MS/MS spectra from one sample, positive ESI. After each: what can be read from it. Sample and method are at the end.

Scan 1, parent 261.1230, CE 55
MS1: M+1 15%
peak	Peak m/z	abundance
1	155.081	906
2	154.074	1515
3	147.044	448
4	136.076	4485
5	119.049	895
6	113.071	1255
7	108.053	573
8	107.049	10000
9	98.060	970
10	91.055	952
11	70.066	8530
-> Characteristic ions: 107.049 hydroxybenzyl, 70.066 pyrrolinium (proline/pyrrolidine immonium). [M+H]+, C14H16N2O3, O=C1C(Cc2ccc(O)cc2)N=C(O)C2CCCN12, cyclo(tyrosyl-prolyl) [level 2]. Compound class: Organic acids and derivatives / Carboxylic acids and derivatives. Retention time: 155 s.

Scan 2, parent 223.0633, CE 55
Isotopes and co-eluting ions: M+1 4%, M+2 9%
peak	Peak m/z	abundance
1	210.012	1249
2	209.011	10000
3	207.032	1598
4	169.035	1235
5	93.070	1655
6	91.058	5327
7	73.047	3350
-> Not annotated. Retention time: 156 s.

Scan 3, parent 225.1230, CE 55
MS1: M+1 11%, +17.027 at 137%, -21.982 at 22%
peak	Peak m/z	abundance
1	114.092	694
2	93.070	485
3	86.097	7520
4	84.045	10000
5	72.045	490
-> Ion formula C11H17N2O3+; adduct and structure open. (p = 1.00). Retention time: 158 s.
Ranked candidates: 14% Pyroglutamylleucine, CC(C)CC(NC(=O)C1CCC(=O)N1)C(=O)O as [M+H-H2O]+; 13% CC(C)CC1NC(=O)C(CCC(=O)O)NC1=O as [M+H-H2O]+; 3% CC(C)CC1NC(=O)C2CC(=O)CN2C1=O as [M+H]+ (in silico); 70% something else

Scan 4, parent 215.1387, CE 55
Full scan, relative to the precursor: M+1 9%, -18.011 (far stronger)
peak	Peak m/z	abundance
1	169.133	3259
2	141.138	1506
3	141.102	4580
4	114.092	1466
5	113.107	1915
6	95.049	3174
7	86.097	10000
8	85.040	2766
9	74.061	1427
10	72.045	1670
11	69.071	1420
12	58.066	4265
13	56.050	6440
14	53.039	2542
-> Ion C10H19N2O3+, likely [M+H]+ of C10H18N2O3; structure open. (p = 0.98). Retention time: 166 s.

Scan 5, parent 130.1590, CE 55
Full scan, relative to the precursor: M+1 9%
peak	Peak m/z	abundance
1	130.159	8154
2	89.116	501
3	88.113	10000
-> Ion formula C8H20N+; adduct and structure open. (p = 1.00). Retention time: 169 s.

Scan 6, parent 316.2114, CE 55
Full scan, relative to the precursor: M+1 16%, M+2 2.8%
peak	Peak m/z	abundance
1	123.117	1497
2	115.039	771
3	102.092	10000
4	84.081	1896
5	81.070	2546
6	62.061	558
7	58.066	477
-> Ion C16H30NO5+, likely [M+H]+ of C16H29NO5; structure open. (p = 0.85). Retention time: 175 s.

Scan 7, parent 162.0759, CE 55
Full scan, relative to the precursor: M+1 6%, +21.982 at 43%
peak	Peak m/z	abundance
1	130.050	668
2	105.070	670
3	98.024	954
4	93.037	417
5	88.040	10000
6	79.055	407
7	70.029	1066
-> Main product ions: 88.040 C3H6NO2+, 70.029 C3H4NO+. Ion C6H12NO4+, likely [M+H]+ of C6H11NO4; structure open. (p = 0.99). Retention time: 180 s.
Ranked candidates for C6H11NO4 [M+H]+: 44% methyl 3-(methoxycarbonylamino)propanoate, COC(=O)CCNC(=O)OC; 56% something else

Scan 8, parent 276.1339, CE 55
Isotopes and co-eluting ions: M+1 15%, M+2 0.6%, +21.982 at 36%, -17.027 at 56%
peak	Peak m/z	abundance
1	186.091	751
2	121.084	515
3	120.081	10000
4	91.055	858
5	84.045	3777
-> Peaks explained: 186.091 C12H12NO+, 120.081 C8H10N+, 91.055 C7H7+, 84.045 C4H6NO+. Ion C14H18N3O3+, likely [M+H]+ of C14H17N3O3; structure open. Likely class: Carboxylic acids and derivatives. (p = 0.81). Retention time: 182 s.
Ranked candidates for C14H17N3O3 [M+H]+: 38% Cyclo(S-Phe-S-Gln), NC(=O)CCC1NC(=O)C(Cc2ccccc2)NC1=O; 62% something else

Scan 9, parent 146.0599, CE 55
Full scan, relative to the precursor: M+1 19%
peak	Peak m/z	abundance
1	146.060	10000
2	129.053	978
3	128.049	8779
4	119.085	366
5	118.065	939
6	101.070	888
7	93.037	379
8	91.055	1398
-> Fragments: 128.049 C9H6N+, 118.065 C8H8N+, 91.055 C7H7+. Ion formula C9H8NO+; adduct and structure open. Likely class: Isoquinolines and derivatives. (p = 1.00). Retention time: 192 s.

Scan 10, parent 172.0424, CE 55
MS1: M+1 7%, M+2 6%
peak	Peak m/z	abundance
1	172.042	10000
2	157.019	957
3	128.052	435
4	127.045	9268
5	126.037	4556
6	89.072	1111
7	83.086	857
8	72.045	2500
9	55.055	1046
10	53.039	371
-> Ion C7H10NO2S+, likely [M+H]+ of C7H9NO2S; structure open. Likely class: Azoles. (p = 0.99). Retention time: 193 s.

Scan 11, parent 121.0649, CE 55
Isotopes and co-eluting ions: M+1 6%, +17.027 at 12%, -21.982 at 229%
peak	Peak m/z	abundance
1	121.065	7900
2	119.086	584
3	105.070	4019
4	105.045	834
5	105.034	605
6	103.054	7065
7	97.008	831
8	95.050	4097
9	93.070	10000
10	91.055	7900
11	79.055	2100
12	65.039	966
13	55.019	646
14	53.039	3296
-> Ion formula C8H9O+; adduct and structure open. Likely class: Benzene and substituted derivatives. (p = 1.00). Retention time: 197 s.

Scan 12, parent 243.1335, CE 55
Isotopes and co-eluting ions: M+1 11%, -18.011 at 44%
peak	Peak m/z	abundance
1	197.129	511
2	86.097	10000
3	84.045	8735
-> Peaks explained: 197.129 C10H17N2O2+, 86.097 C5H12N+, 84.045 C4H6NO+. Ion formula C11H19N2O4+; adduct and structure open. Likely class: Carboxylic acids and derivatives. (p = 1.00). Retention time: 197 s.

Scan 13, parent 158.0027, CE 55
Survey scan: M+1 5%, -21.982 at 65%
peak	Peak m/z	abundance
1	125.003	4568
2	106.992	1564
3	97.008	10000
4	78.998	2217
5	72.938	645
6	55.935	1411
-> Unassigned. Retention time: 201 s.

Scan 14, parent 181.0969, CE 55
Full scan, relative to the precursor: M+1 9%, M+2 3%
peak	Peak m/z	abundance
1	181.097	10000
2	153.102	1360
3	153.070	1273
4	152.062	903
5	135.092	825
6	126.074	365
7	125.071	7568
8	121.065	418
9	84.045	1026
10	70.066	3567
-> Ion formula C9H13N2O2+; adduct and structure open. May be an in-source fragment. (p = 0.98). Retention time: 207 s.

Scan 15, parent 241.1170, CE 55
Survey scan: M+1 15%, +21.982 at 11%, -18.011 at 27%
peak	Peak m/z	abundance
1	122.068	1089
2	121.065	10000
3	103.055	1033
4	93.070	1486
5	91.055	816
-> Assigned ions: 121.065 C8H9O+, 103.055 C8H7+, 93.070 C7H9+. C11H16N2O4, [M+H]+: COC(=O)CCC1(C(=O)OC)CC2(CC2)N=N1 or an isomer (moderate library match). Retention time: 207 s.

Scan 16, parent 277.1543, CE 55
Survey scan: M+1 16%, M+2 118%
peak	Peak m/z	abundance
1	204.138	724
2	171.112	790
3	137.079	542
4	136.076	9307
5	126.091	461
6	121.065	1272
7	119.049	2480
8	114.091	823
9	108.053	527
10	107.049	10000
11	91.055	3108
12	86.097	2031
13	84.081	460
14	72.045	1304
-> Cyclo(Tyr-Leu), C15H20N2O3, [M+H]+, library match (level 2). SMILES c1cc(O)ccc1CC1NC(=O)C(CC(C)C)NC1=O Stereochemistry is not determined. Retention time: 225 s.

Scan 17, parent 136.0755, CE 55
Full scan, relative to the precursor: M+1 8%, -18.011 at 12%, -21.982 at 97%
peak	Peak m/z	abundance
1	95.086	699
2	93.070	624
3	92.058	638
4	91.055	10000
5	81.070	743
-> Ion formula C8H10NO+; adduct and structure open. (p = 1.00). Retention time: 226 s.

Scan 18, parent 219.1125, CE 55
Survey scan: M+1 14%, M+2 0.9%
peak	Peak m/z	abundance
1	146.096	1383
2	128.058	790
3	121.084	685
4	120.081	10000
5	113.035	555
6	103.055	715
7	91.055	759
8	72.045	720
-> Ion C12H15N2O2+, likely [M+H]+ of C12H14N2O2; structure open. (p = 0.99). Retention time: 227 s.
Ranked candidates for C12H14N2O2 [M+H]+: 45% Cyclo(L-Phe-Ala), CC1NC(=O)C(Cc2ccccc2)NC1=O; 55% something else

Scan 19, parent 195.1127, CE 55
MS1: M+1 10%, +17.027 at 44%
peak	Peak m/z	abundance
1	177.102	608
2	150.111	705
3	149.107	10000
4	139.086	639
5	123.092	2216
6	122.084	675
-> Ion C10H15N2O2+, likely [M+H]+ of C10H14N2O2; structure open. Likely class: Diazines. (p = 0.96). Retention time: 237 s.
Ranked candidates for C10H14N2O2 [M+H]+: 10% 4-(5,6-dimethylpyrazin-2-yl)butanoic acid, Cc1ncc(CCCC(=O)O)nc1C; 7% Cc1cnc(C)c(CCCC(=O)O)n1 (in silico); 4% Cc1cnc(CCCC(=O)O)c(C)n1 (in silico); 79% something else

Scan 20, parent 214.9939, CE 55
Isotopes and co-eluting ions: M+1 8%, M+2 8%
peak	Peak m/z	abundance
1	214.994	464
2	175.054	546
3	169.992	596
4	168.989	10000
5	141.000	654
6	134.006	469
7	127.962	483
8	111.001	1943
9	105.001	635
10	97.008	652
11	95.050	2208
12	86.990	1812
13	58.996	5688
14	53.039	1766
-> Ion C7H7N2O2S2+, likely [M+H]+ of C7H6N2O2S2; structure open. Likely class: Carboxylic acids and derivatives. (p = 0.99). Retention time: 243 s.
Ranked candidates for C7H6N2O2S2 [M+H]+: 28% O=C(O)C1CSC(c2nccs2)=N1; 19% O=C(O)C1CSC(c2cscn2)=N1; 53% something else

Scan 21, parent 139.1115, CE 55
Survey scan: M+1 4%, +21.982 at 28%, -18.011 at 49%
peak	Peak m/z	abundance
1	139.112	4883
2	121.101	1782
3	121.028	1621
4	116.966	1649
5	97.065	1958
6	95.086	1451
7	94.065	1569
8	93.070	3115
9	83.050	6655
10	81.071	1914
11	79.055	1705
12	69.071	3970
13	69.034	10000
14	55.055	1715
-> Fragment formulas: 83.050 C5H7O+, 69.034 C4H5O+. Ion C9H15O+, likely [M+H]+ of C9H14O; structure open. (p = 0.95). Retention time: 246 s.
Ranked candidates for C9H14O [M+H]+: 5% 3,6-dimethylhept-5-en-1-yn-3-ol, C#CC(C)(O)CC=C(C)C; 5% Isophorone, CC1=CC(=O)CC(C)(C)C1; 90% something else

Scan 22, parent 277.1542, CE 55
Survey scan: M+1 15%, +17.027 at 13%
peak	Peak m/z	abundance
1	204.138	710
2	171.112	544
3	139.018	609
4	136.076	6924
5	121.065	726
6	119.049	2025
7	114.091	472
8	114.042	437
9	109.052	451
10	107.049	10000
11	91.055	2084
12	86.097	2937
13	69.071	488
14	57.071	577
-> Marker ions: 136.076 tyrosine immonium, 107.049 hydroxybenzyl, 91.055 benzyl/tropylium. Level 2: Cyclo(Tyr-Leu) | C15H20N2O3 | [M+H]+ | CC(C)CC1NC(=O)C(Cc2ccc(O)cc2)NC1=O A positional isomer or stereoisomer could give the same spectrum. Retention time: 247 s.

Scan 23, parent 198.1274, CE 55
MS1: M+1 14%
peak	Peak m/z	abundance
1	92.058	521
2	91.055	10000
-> Ion formula C14H16N+; adduct and structure open. Likely class: Benzene and substituted derivatives. (p = 1.00). Retention time: 252 s.

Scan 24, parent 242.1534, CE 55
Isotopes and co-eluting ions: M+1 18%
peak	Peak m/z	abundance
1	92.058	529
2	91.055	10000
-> Ion formula C16H20NO+; adduct and structure open. Likely class: Benzene and substituted derivatives. (p = 1.00). Retention time: 254 s.

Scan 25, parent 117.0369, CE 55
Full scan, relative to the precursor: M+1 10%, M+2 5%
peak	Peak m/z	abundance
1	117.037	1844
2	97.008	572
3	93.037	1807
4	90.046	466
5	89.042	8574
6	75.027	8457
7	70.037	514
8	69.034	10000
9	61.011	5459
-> Ion formula C5H9OS+; adduct and structure open. (p = 1.00). Retention time: 258 s.
Ranked candidates for C5H8OS [M+H]+: 23% 3-methylsulfanylbut-2-enal, CSC(C)=CC=O; 12% CSC=C(C)C=O (in silico); 9% 2-methylsulfanylbut-2-enal, CC=C(C=O)SC; 4% S-methyl 2-methylprop-2-enethioate, C=C(C)C(=O)SC; 52% something else

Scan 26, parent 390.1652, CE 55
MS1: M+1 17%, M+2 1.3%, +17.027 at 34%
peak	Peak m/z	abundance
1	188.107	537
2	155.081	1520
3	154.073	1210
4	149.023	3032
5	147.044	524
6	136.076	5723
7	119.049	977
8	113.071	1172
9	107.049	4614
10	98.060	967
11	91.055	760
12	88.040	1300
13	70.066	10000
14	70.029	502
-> Ion C19H24N3O6+, likely [M+H]+ of C19H23N3O6; structure open. (p = 0.93). Retention time: 266 s.

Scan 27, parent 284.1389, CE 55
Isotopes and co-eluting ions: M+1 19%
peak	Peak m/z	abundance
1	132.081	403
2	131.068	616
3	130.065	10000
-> [M+H]+, C16H17N3O2, O=C1NC(Cc2c[nH]c3ccccc23)C(=O)N2CCCC12, cyclo(L-Trp-L-Pro) [level 2]. Retention time: 269 s.

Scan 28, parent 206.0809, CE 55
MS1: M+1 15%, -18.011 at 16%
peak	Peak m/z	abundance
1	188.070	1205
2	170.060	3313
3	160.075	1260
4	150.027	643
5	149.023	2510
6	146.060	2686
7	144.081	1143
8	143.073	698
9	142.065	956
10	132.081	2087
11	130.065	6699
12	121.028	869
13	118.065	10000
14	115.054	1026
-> [M+H]+ of Indolelactic acid (C11H11NO3); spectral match. OC(=O)C(O)Cc1c[nH]c2ccccc12 A positional isomer or stereoisomer could give the same spectrum. Class: Indoles and derivatives. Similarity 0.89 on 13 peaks. Retention time: 283 s.

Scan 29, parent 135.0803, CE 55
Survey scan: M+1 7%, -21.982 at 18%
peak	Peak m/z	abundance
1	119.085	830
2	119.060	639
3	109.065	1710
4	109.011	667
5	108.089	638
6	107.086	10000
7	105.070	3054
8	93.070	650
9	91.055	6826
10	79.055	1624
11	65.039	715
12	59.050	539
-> Main product ions: 109.065 C7H9O+, 107.086 C8H11+, 105.070 C8H9+, 91.055 C7H7+, 79.055 C6H7+, 65.039 C5H5+. Ion formula C9H11O+; adduct and structure open. Likely class: Benzene and substituted derivatives. (p = 1.00). Retention time: 291 s.

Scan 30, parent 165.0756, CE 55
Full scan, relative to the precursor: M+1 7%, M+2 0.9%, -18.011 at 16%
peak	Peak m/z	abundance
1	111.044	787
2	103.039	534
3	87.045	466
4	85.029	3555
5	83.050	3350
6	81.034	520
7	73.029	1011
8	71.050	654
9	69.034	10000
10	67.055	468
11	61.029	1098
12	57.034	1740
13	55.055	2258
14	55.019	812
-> Main product ions: 85.029 C4H5O2+, 83.050 C5H7O+, 69.034 C4H5O+, 55.055 C4H7+. Ion C6H13O5+, likely [M+H]+ of C6H12O5; structure open. (p = 0.97). Retention time: 293 s.

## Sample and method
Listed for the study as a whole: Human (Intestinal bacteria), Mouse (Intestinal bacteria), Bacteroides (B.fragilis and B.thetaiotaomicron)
Acquired on: Thermo Q-Exactive HF
Preparation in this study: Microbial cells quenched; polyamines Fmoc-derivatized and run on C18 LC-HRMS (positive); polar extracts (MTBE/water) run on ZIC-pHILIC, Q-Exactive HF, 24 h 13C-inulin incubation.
Treatment: 13C-labelled inulin tracer
Material: culture medium supernatant
Method: Fmoc-derivatization-LC-HRMS
Time: 24 h
Dataset: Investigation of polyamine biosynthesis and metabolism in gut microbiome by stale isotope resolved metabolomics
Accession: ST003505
